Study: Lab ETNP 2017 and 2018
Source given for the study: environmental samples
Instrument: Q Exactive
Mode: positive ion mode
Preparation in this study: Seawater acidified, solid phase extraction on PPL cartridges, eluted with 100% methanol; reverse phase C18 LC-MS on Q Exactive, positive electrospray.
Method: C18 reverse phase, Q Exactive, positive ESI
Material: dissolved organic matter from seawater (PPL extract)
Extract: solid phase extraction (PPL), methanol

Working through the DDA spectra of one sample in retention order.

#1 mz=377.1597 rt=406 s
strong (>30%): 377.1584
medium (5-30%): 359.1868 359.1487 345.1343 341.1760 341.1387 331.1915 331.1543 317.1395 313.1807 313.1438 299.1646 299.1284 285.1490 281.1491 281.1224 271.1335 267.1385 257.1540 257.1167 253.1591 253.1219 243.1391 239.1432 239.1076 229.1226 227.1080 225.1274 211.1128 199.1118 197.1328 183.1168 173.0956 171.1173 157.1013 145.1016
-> The ion is C20H25O7+. Estimated probability 1.00.

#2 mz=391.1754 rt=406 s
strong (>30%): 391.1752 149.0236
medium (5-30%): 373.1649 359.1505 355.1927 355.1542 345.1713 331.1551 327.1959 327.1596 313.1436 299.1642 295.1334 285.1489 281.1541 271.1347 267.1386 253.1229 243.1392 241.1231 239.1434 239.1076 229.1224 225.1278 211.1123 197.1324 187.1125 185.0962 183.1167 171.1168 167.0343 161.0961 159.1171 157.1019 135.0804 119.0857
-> Fragments: 373.1649 C21H25O6+, 355.1542 C21H23O5+, 327.1596 C20H23O4+, 313.1436 C19H21O4+, 167.0343 C8H7O4+, 149.0236 C8H5O3+. The ion is C21H27O7+. Estimated probability 1.00.

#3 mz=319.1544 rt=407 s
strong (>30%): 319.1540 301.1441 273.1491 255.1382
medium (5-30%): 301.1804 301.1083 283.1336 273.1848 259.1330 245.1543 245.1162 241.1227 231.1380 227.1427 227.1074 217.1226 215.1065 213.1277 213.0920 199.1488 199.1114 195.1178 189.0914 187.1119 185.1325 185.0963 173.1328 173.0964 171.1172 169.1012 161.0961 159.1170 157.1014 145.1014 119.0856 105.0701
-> The ion is C18H23O5+. Estimated probability 1.00.

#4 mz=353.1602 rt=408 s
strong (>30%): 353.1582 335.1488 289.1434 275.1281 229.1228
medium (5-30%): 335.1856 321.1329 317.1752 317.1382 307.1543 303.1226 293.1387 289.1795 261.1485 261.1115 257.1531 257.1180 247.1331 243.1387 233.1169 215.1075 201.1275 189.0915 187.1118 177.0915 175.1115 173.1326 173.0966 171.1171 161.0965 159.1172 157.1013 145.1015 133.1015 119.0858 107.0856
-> Assigned ions: 289.1434 C17H21O4+, 275.1281 C16H19O4+. Likely formula C18H24O7 ([M+H]+, ion C18H25O7+). Estimated probability 0.88.

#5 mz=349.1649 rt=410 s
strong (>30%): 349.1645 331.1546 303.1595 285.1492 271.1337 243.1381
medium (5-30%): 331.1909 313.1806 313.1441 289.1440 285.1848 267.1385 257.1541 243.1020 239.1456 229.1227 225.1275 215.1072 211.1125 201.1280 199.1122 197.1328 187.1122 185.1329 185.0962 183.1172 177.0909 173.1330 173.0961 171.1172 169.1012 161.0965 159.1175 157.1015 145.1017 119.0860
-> The ion is C19H25O6+. Estimated probability 1.00.

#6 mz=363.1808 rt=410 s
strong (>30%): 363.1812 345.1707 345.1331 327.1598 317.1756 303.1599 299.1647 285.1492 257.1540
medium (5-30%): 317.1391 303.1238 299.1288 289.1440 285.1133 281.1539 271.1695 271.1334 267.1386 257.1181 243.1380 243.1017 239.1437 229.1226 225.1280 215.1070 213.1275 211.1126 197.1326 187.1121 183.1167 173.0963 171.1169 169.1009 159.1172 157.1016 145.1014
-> Fragments: 345.1707 C20H25O5+, 299.1647 C19H23O3+. The ion is C20H27O6+. Estimated probability 1.00.

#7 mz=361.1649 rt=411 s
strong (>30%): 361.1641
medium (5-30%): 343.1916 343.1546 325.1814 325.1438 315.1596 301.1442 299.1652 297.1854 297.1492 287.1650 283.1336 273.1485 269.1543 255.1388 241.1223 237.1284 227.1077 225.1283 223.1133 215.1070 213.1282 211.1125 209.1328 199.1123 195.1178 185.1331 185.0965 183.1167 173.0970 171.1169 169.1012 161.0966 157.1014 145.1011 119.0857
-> The ion is C20H25O6+. Estimated probability 1.00.

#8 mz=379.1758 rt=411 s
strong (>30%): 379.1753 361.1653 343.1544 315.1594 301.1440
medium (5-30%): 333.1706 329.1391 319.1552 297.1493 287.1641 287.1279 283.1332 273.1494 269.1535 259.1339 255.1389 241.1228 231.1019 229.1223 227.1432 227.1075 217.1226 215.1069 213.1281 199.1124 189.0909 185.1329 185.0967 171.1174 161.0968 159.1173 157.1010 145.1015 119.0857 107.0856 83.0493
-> Likely formula C20H26O7 ([M+H]+, ion C20H27O7+). Estimated probability 0.92.

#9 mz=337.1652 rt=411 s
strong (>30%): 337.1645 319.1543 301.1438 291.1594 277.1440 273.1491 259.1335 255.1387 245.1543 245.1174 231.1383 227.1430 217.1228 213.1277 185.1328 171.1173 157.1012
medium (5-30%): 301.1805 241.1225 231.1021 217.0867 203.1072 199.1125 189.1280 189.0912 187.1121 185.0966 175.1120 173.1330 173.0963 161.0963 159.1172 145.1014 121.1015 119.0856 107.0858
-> Fragments: 319.1543 C18H23O5+, 291.1594 C17H23O4+, 273.1491 C17H21O3+, 259.1335 C16H19O3+, 245.1543 C16H21O2+, 231.1383 C15H19O2+. Likely formula C18H24O6 ([M+H]+, ion C18H25O6+). Estimated probability 0.97.

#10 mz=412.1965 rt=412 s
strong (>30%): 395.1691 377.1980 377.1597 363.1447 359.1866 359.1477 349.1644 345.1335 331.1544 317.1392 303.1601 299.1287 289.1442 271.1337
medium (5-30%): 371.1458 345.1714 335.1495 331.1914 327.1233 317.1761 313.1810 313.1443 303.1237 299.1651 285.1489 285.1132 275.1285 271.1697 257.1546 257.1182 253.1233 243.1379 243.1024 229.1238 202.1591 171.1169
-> Likely formula C20H26O8 ([M+NH4]+, ion C20H30NO8+). Estimated probability 0.97.

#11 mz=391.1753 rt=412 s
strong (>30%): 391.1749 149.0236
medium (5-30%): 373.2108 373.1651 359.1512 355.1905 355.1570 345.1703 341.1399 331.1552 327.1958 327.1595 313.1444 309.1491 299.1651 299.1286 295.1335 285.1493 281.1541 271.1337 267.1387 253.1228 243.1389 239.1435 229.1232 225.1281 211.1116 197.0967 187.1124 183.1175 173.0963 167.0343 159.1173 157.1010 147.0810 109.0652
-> The ion is C21H27O7+. Estimated probability 1.00.

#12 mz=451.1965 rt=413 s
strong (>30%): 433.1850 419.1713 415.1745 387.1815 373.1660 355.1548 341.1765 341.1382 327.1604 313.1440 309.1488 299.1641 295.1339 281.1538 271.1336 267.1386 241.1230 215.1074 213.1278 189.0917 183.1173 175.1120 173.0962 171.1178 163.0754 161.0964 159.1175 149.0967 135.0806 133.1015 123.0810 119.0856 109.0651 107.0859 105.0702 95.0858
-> Main product ions: 415.1745 C23H27O7+, 327.1604 C20H23O4+, 267.1386 C18H19O2+, 107.0859 C8H11+. The ion is C23H31O9+. Estimated probability 0.96.

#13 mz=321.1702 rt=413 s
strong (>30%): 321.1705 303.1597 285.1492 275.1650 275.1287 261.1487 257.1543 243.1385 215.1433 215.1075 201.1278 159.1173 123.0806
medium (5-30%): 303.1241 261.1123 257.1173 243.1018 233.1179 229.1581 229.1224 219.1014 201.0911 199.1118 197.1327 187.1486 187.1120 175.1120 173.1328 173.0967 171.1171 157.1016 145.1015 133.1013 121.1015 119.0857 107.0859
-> Assigned ions: 303.1597 C18H23O4+, 275.1650 C17H23O3+. The ion is C18H25O5+. Estimated probability 1.00.

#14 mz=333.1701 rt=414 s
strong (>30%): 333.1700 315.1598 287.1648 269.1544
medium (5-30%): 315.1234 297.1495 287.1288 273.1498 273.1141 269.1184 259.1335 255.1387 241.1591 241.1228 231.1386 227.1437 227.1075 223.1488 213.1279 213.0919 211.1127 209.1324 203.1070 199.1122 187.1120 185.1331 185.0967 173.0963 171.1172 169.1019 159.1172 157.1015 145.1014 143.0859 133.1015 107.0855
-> Assigned ions: 315.1598 C19H23O4+, 287.1648 C18H23O3+, 269.1544 C18H21O2+, 227.1437 C16H19O+. The ion is C19H25O5+. Estimated probability 1.00.

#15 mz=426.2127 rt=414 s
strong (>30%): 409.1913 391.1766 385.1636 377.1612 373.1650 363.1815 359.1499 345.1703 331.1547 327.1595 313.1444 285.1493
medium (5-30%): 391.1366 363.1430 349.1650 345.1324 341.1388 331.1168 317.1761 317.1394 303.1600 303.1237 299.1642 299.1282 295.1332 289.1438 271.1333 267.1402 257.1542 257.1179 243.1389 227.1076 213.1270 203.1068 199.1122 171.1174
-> Likely formula C21H28O8 ([M+NH4]+, ion C21H32NO8+). Estimated probability 0.95.

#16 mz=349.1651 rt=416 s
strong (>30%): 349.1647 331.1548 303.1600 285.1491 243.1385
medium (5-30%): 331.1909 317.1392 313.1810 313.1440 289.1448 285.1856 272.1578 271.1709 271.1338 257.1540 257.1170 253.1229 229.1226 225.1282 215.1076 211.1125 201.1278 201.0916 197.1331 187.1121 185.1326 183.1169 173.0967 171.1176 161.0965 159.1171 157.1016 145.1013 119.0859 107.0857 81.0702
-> Fragments: 331.1548 C19H23O5+, 303.1600 C18H23O4+. The ion is C19H25O6+. Estimated probability 1.00.

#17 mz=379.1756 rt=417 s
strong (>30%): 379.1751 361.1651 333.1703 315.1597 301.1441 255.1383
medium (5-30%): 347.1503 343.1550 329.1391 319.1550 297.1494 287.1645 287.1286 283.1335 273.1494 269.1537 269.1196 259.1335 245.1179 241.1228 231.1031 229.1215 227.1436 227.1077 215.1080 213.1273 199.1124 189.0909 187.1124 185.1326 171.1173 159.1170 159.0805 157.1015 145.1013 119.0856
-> Likely formula C20H26O7 ([M+H]+, ion C20H27O7+). Estimated probability 0.91.

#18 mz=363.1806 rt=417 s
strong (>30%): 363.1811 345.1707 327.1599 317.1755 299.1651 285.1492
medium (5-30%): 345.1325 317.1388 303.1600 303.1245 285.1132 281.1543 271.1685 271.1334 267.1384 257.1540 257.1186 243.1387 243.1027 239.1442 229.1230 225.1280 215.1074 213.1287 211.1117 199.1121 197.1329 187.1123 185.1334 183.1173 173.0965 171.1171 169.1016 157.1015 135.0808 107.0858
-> Fragments: 345.1707 C20H25O5+, 299.1651 C19H23O3+. The ion is C20H27O6+. Estimated probability 1.00.
